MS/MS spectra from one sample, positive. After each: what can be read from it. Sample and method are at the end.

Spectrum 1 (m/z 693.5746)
70.0641(181) C4H8N+, 115.0859(1000) C5H11N2O+, 116.0703(203) C5H10NO2+, 133.0965(96) C5H13N2O2+, 159.0754(54) C6H11N2O3+, 377.3155(88) C23H41N2O2+, 378.3003(159) C26H38N2+•, 693.5751(696) C41H77N2O6+ precursor
What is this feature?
Ion C41H77N2O6+, likely [M+H]+ of C41H76N2O6; structure open. Eluted at 1270 s.

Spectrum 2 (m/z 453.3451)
81.0693(75) C6H9+, 84.0801(40) C5H10N+, 93.0689(98) C7H9+, 95.0851(306) C7H11+, 105.0692(33) C8H9+, 106.0645(100) C7H8N+, 107.0843(64) C8H11+, 109.1006(39) C8H13+, 112.1106(43) C7H14N+, 118.0640(38) C8H8N+, 121.1002(49) C9H13+, 134.0593(275) C8H8NO+, 148.0742(31) C9H10NO+, 149.0708(61) C8H9N2O+, 150.0541(413) C8H8NO2+, 151.0382(48), 160.1114(68) C11H14N+, 188.1065(55) C12H14NO+, 256.1703(171), 257.1725(42), 268.1708(56), 435.3376(281), 436.3375(60), 453.3472(1000) C29H45N2O2+ precursor
What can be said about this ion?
Composition C29H45N2O2+; not identified further. Eluted at 644 s.

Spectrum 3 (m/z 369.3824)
86.0955(1000) C5H12N+, 87.0981(39), 103.1223(45) C5H15N2+, 284.2947(40), 352.3594(44), 369.3831(951) C23H49N2O+ precursor
What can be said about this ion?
Ion C23H49N2O+, likely [M+H]+ of C23H48N2O; structure open. Eluted at 800 s.

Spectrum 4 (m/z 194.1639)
70.0642(912) C4H8N+ (loss of C7H12N2), 72.0796(480) C4H10N+ (loss of C7H10N2), 98.0594(537), 121.0761(415) C7H9N2+ (loss of C4H11N), 122.0829(759) C7H10N2+•, 123.0881(169), 124.1115(339) C8H14N+ (loss of C3H6N2), 135.0922(252), 141.1369(152) C8H17N2+ (loss of C3H3N), 153.0655(172), 154.0731(747), 169.1325(637), 177.1380(1000) C11H17N2+ (loss of NH3), 178.1406(135), 194.1636(453) C11H20N3+ precursor
Which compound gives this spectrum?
Ion C11H20N3+, likely [M+H]+ of C11H19N3; structure open. Eluted at 98 s.

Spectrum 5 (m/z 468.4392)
95.0844(48) C7H11+, 102.0907(246) C5H12NO+, 311.2937(538) C20H39O2+ (loss of C9H19NO), 312.2959(70), 368.3524(246), 468.4402(1000) C29H58NO3+ precursor
Annotation?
Composition C29H58NO3+; not identified further. Eluted at 905 s.
Possible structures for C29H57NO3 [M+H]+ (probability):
CCCCCCCCCCCCCCCCCC(=O)OCCN1C(C)(C)CC(O)CC1(C)C: 0.13
other: 0.87

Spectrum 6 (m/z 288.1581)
77.0378(106) C6H5+, 79.0522(54), 81.0693(137) C6H9+, 84.0786(68), 91.0531(166) C7H7+ (loss of C10H15NO3), 93.0690(422) C7H9+ (loss of C10H13NO3), 96.0794(137) C6H10N+ (loss of C11H12O3), 103.0534(106) C8H7+ (loss of C9H15NO3), 107.0480(134) C7H7O+ (loss of C10H15NO2), 109.0634(160) C7H9O+ (loss of C10H13NO2), 117.0698(67) C9H9+ (loss of C8H13NO3), 121.0638(856) C8H9O+ (loss of C9H13NO2), 122.0677(65), 126.0907(116) C7H12NO+ (loss of C10H10O2), 135.0794(132) C9H11O+ (loss of C8H11NO2), 152.0700(552) C8H10NO2+ (loss of C9H12O), 163.0746(78) C10H11O2+ (loss of C7H11NO), 194.0797(55) C10H12NO3+ (loss of C7H10), 270.1482(193) C17H20NO2+ (loss of H2O), 288.1584(1000) C17H22NO3+ precursor
Identity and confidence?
Ion C17H22NO3+, likely [M+H]+ of C17H21NO3; structure open. Eluted at 417 s.

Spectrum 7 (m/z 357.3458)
69.0686(58) C5H9+, 70.0638(37) C4H8N+, 83.0843(37) C6H11+, 86.0955(639) C5H12N+, 87.0989(39), 97.1005(33) C7H13+, 103.1220(26) C5H15N2+, 112.0749(31) C6H10NO+, 146.0602(36), 159.0913(57), 188.0703(91), 205.0976(48), 337.3199(48), 340.3210(40), 355.3300(40), 357.3468(1000) C21H45N2O2+ precursor
Which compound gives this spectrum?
Ion C21H45N2O2+, likely [M+H]+ of C21H44N2O2; structure open. Eluted at 669 s.
Possible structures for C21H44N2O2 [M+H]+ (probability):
CCCCCCCCCCCCCC(O)CC(=O)NCCCCCN (in silico): 0.12
NCCCCCNC(=O)CCCCCCCCCCCCCCCO (in silico): 0.04
other: 0.84

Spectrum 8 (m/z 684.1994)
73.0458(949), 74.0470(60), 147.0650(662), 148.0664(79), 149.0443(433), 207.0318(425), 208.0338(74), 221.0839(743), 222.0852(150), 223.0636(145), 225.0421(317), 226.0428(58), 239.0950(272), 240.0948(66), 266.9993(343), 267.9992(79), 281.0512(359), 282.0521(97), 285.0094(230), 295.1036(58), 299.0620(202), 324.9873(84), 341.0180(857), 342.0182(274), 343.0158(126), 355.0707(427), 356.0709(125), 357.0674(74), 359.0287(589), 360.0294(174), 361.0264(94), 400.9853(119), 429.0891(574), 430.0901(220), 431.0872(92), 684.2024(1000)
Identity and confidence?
No annotation. Eluted at 1232 s.

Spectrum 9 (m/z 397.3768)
69.0693(20) C5H9+, 81.0687(14), 83.0849(10), 84.0808(13), 86.0955(397) C5H12N+, 87.0992(24), 95.0849(31) C7H11+, 97.1007(8), 103.1218(20) C5H15N2+, 109.0998(19) C8H13+, 112.0748(17) C6H10NO+, 113.1068(14), 123.1159(9), 334.3464(11), 380.3502(19) C24H46NO2+ (loss of NH3), 397.3785(1000) C24H49N2O2+ precursor
Identity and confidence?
Ion C24H49N2O2+, likely [M+H]+ of C24H48N2O2; structure open. Eluted at 733 s.

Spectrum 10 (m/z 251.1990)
81.0690(202) C6H9+ (loss of C10H18O2), 83.0848(187) C6H11+ (loss of C10H16O2), 91.0542(60) C7H7+ (loss of C9H20O2), 93.0692(252) C7H9+ (loss of C9H18O2), 95.0845(347) C7H11+ (loss of C9H16O2), 97.1006(108) C7H13+ (loss of C9H14O2), 105.0695(53) C8H9+ (loss of C8H18O2), 107.0847(495) C8H11+ (loss of C8H16O2), 109.1004(373) C8H13+ (loss of C8H14O2), 119.0851(68) C9H11+ (loss of C7H16O2), 121.1003(374) C9H13+ (loss of C7H14O2), 122.1031(61), 123.1161(201) C9H15+ (loss of C7H12O2), 125.0582(54) C7H9O2+ (loss of C9H18), 133.1002(79) C10H13+ (loss of C6H14O2), 135.1161(635) C10H15+ (loss of C6H12O2), 136.1222(81), 137.1319(214) C10H17+ (loss of C6H10O2), 145.0999(99), 149.1318(324) C11H17+ (loss of C5H10O2), 151.1475(209) C11H19+ (loss of C5H8O2), 153.0897(54) C9H13O2+ (loss of C7H14), 159.1160(63), 163.1111(383) C11H15O+ (loss of C5H12O), 167.1066(73) C10H15O2+ (loss of C6H12), 177.1269(143) C12H17O+ (loss of C4H10O), 181.1219(116) C11H17O2+ (loss of C5H10), 189.1608(51), 191.1785(590) C14H23+ (loss of C2H4O2), 192.1817(96), 195.1378(186) C12H19O2+ (loss of C4H8), 205.1944(406) C15H25+ (loss of CH2O2), 215.1780(96) C16H23+ (loss of 2 H2O), 233.1895(545) C16H25O+ (loss of H2O), 234.1939(58), 251.2003(1000) C16H27O2+ precursor
What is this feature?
Ion C16H27O2+, likely [M+H]+ of C16H26O2; structure open. Eluted at 769 s.
Possible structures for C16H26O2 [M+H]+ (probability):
3,7,10,11-tetramethyldodeca-2,4,10-trienoic acid, CC(C=CCC(C)CCC(C)=C(C)C)=CC(=O)O: 0.09
3,7,11-trimethyltrideca-2,4,10-trienoic acid, CCC(C)=CCCC(C)CC=CC(C)=CC(=O)O: 0.07
Sclareolide, CC1(C)CCCC2(C)C1CCC1(C)OC(=O)CC12: 0.04
other: 0.80

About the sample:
Source: Burkholderia
Instrument: impact
Preparation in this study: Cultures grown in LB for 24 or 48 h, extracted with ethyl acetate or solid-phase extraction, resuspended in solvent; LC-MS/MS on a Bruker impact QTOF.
Medium: LB
Strain: Burkholderia multivorans ATCC 17616
Extract: ethyl acetate
Time: 48 h
Dataset: Burkholderia trimethoprim LB
